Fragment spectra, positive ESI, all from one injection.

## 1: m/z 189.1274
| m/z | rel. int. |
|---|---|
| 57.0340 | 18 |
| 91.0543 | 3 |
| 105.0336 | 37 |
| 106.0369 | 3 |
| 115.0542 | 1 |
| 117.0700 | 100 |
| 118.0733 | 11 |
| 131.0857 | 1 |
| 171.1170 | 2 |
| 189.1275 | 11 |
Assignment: Composition C13H17O+; not identified further. Confidence 1.00. Retention 233 s.
Peaks: 57.0340: C3H5O+; 105.0336: C7H5O+ (C6H12 lost); 117.0700: C9H9+ (C4H8O lost); 189.1275: C13H17O+ precursor

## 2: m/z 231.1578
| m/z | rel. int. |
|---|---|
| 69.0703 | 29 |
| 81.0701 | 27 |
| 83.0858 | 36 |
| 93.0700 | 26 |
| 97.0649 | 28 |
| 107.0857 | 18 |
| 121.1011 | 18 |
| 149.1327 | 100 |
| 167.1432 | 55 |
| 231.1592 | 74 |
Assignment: C12H23O4+; most likely C12H22O4 as [M+H]+. No structure assigned. Likely class: Fatty Acyls. Confidence 0.98. Retention 237 s.
Peaks: 69.0703: C5H9+; 81.0701: C6H9+; 83.0858: C6H11+; 93.0700: C7H9+; 97.0649: C6H9O+; 107.0857: C8H11+; 121.1011: C9H13+; 149.1327: C11H17+ (CH6O4 lost); 167.1432: C11H19O+ (CH2O2 + H2O lost); 231.1592: C12H23O4+ precursor
Chance of each structure for C12H22O4 [M+H]+: Dodecanedioic acid, O=C(O)CCCCCCCCCCC(=O)O, p=0.40; none of these, p=0.60

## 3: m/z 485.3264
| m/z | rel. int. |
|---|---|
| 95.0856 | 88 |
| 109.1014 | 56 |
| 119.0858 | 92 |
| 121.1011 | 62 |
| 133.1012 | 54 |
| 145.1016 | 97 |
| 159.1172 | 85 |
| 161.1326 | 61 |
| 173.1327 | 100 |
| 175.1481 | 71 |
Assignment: Composition C30H45O5+; not identified further. Confidence 1.00. Retention 241 s.
Peaks: 95.0856: C7H11+; 109.1014: C8H13+; 119.0858: C9H11+; 121.1011: C9H13+; 133.1012: C10H13+; 145.1016: C11H13+; 159.1172: C12H15+; 161.1326: C12H17+; 173.1327: C13H17+; 175.1481: C13H19+

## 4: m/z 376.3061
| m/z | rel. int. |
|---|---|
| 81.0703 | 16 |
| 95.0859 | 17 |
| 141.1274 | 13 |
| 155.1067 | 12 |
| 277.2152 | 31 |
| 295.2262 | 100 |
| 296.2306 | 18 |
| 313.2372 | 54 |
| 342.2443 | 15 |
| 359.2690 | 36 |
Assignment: C20H42NO5+; most likely C20H38O5 as [M+NH4]+. No structure assigned. Likely class: Fatty Acyls. Confidence 0.91. Retention 249 s.
Peaks: 81.0703: C6H9+; 95.0859: C7H11+; 141.1274: C9H17O+; 155.1067: C9H15O2+; 277.2152: C18H29O2+ (C2H13NO3 lost); 295.2262: C18H31O3+ (C2H11NO2 lost); 313.2372: C18H33O4+ (C2H9NO lost)

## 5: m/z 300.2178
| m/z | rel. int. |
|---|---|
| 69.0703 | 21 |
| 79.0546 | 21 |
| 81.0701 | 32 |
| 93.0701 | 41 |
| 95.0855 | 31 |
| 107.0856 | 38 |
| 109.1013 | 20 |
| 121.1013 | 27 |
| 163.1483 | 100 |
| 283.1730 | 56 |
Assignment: C16H30NO4+; most likely C16H26O4 as [M+NH4]+. No structure assigned. Confidence 0.99. Retention 252 s.
Peaks: 69.0703: C5H9+; 79.0546: C6H7+; 81.0701: C6H9+; 93.0701: C7H9+; 95.0855: C7H11+; 107.0856: C8H11+; 109.1013: C8H13+; 121.1013: C9H13+; 163.1483: C12H19+

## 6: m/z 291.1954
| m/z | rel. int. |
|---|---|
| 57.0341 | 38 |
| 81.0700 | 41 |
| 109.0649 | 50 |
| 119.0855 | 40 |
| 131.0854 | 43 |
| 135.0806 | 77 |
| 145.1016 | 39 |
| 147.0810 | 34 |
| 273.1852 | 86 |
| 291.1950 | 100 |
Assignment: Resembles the [M+H-2H2O]+ spectrum of FA 18:2;O3 (m/z 293.2111); the precursor differs by -H2. Ion formula C18H27O3+. The scaffold is a hypothesis. Retention 255 s.
Peaks: 81.0700: C6H9+; 109.0649: C7H9O+; 119.0855: C9H11+; 131.0854: C10H11+; 135.0806: C9H11O+; 145.1016: C11H13+; 147.0810: C10H11O+; 273.1852: C18H25O2+ (H2O lost); 291.1950: C18H27O3+ precursor

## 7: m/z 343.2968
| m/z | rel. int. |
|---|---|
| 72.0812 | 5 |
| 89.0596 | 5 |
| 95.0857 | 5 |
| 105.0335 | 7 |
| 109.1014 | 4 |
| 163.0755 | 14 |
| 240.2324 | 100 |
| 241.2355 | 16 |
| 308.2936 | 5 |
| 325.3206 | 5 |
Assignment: Tentative: Lauramidopropyl betaine (C19H39N2O3, [M]+), CCCCCCCCCCCC(=O)NCCC[N+](C)(C)CC(=O)O, or a close isomer. Branching and double-bond position are not determined by this spectrum. Belongs to Organic acids and derivatives / Carboxylic acids and derivatives. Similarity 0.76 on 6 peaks. Retention 258 s.
Peaks: 95.0857: C7H11+; 109.1014: C8H13+; 240.2324: C15H30NO+

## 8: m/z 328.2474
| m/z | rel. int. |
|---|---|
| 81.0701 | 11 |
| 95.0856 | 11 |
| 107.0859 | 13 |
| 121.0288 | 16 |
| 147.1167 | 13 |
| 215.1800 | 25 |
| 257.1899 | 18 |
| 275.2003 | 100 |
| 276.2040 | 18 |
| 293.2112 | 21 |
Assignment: C18H34NO4+; most likely C18H30O4 as [M+NH4]+. No structure assigned. Confidence 0.93. Retention 267 s.
Peaks: 81.0701: C6H9+; 95.0856: C7H11+; 107.0859: C8H11+; 121.0288: C7H5O2+; 147.1167: C11H15+; 215.1800: C16H23+; 257.1899: C18H25O+ (H9NO3 lost); 275.2003: C18H27O2+ (2 H2O + NH3 lost); 293.2112: C18H29O3+ (H2O + NH3 lost)

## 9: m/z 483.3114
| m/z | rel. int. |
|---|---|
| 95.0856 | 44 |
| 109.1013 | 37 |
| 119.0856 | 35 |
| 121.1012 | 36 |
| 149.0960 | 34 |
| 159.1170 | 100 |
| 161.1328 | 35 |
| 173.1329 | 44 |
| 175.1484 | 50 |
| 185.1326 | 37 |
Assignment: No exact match. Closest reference: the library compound, CC1(C(=O)O)CCC2(C)CCC3(C)C(=C2C1)CC(=O)C1C2(C)CCC(=O)C(C)(C)C2CCC13C ([M+H]+ 469.3312), shifted by +13.9793 (+O -H2). Formula C30H42O5, [M+H]+. The scaffold is a hypothesis. Retention 281 s.
Peaks: 95.0856: C7H11+; 109.1013: C8H13+; 119.0856: C9H11+; 121.1012: C9H13+; 149.0960: C10H13O+; 159.1170: C12H15+; 161.1328: C12H17+; 173.1329: C13H17+; 175.1484: C13H19+

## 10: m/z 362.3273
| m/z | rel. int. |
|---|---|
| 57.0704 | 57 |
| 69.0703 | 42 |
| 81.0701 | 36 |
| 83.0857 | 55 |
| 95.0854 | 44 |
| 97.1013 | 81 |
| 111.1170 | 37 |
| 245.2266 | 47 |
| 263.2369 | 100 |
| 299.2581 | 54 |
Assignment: C20H44NO4+; most likely C20H40O4 as [M+NH4]+. No structure assigned. Likely class: Fatty Acyls. Confidence 0.94. Retention 283 s.
Peaks: 57.0704: C4H9+; 69.0703: C5H9+; 81.0701: C6H9+; 83.0857: C6H11+; 95.0854: C7H11+; 97.1013: C7H13+; 111.1170: C8H15+; 245.2266: C18H29+; 263.2369: C18H31O+ (C2H13NO3 lost); 299.2581: C18H35O3+ (C2H9NO lost)

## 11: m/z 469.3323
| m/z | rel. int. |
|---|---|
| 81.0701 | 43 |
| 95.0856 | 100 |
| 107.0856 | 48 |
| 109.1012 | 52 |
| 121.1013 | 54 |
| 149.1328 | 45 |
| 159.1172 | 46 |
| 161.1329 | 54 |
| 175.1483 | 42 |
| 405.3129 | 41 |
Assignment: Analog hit: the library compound | CC(=CCCC(C)C1CCC2(C)C3=CCC4C(C)(C)C(=O)CCC4(C)C3CCC12C)C(=O)O | [M+H]+ | delta +13.9793 | +O -H2. Likely C30H44O4, observed as [M+H]+. Likely change: CH2 oxidized to a carbonyl. Treat the relationship as a lead only. Retention 293 s.
Peaks: 81.0701: C6H9+; 95.0856: C7H11+; 107.0856: C8H11+; 109.1012: C8H13+; 121.1013: C9H13+; 149.1328: C11H17+; 159.1172: C12H15+; 161.1329: C12H17+; 175.1483: C13H19+

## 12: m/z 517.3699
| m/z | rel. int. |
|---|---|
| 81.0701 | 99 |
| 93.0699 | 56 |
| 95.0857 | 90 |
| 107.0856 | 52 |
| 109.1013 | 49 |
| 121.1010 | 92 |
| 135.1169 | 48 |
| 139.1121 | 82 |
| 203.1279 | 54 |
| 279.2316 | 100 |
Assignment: C28H53O8+; most likely C28H52O8 as [M+H]+. No structure assigned. Likely class: Fatty Acyls. Confidence 0.95. Retention 303 s.
Peaks: 81.0701: C6H9+; 93.0699: C7H9+; 95.0857: C7H11+; 107.0856: C8H11+; 109.1013: C8H13+; 121.1010: C9H13+; 135.1169: C10H15+; 139.1121: C9H15O+; 203.1279: C10H19O4+; 279.2316: C18H31O2+

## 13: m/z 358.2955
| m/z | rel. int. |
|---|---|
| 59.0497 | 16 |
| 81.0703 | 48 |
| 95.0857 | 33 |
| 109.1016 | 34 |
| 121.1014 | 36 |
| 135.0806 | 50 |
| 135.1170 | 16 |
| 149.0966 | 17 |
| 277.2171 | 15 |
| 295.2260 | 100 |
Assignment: Ion formula probably C20H40NO4+. Confidence 0.72. Retention 304 s.
Peaks: 59.0497: C3H7O+; 81.0703: C6H9+; 95.0857: C7H11+; 109.1016: C8H13+; 121.1014: C9H13+; 135.0806: C9H11O+; 135.1170: C10H15+; 149.0966: C10H13O+; 277.2171: C18H29O2+ (C2H11NO2 lost); 295.2260: C18H31O3+ (C2H9NO lost)

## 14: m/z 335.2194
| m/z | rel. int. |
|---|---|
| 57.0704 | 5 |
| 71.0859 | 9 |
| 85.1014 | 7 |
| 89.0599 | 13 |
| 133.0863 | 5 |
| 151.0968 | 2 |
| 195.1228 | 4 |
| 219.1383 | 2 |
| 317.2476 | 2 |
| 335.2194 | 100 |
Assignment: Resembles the [M+Na]+ spectrum of 3-hydroxytridecanoyl valine (CCCCCCCCCCC(O)CC(=O)NC(C(=O)O)C(C)C, m/z 352.2458); the precursor differs by -H3N. That gives C18H32NaO4+. The formula is firmer than the structure. Retention 306 s.
Peaks: 57.0704: C4H9+; 71.0859: C5H11+; 85.1014: C6H13+; 151.0968: C6H15O4+; 335.2194: C18H32NaO4+ precursor

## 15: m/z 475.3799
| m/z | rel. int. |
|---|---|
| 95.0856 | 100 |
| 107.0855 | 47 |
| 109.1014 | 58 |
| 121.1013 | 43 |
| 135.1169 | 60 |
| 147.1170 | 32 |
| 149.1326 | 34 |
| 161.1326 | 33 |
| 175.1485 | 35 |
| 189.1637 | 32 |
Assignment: Level 3: related to the [M+H]+ ion of Soyaspongenol C, CC1(C)C=CC2(C)CCC3(C)C(=CCC4C5(C)CCC(O)C(C)(CO)C5CCC43C)C2C1, with +H2O2 (+34.0055 Da). So [M+H]+ of C30H50O4. Suggests two hydroxyls across a double bond. The scaffold is a hypothesis. Retention 310 s.
Peaks: 95.0856: C7H11+; 107.0855: C8H11+; 109.1014: C8H13+; 121.1013: C9H13+; 135.1169: C10H15+; 147.1170: C11H15+; 149.1326: C11H17+; 161.1326: C12H17+; 175.1485: C13H19+; 189.1637: C14H21+

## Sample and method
Organism: Mus musculus
Mass spectrometer: Q Exactive
Study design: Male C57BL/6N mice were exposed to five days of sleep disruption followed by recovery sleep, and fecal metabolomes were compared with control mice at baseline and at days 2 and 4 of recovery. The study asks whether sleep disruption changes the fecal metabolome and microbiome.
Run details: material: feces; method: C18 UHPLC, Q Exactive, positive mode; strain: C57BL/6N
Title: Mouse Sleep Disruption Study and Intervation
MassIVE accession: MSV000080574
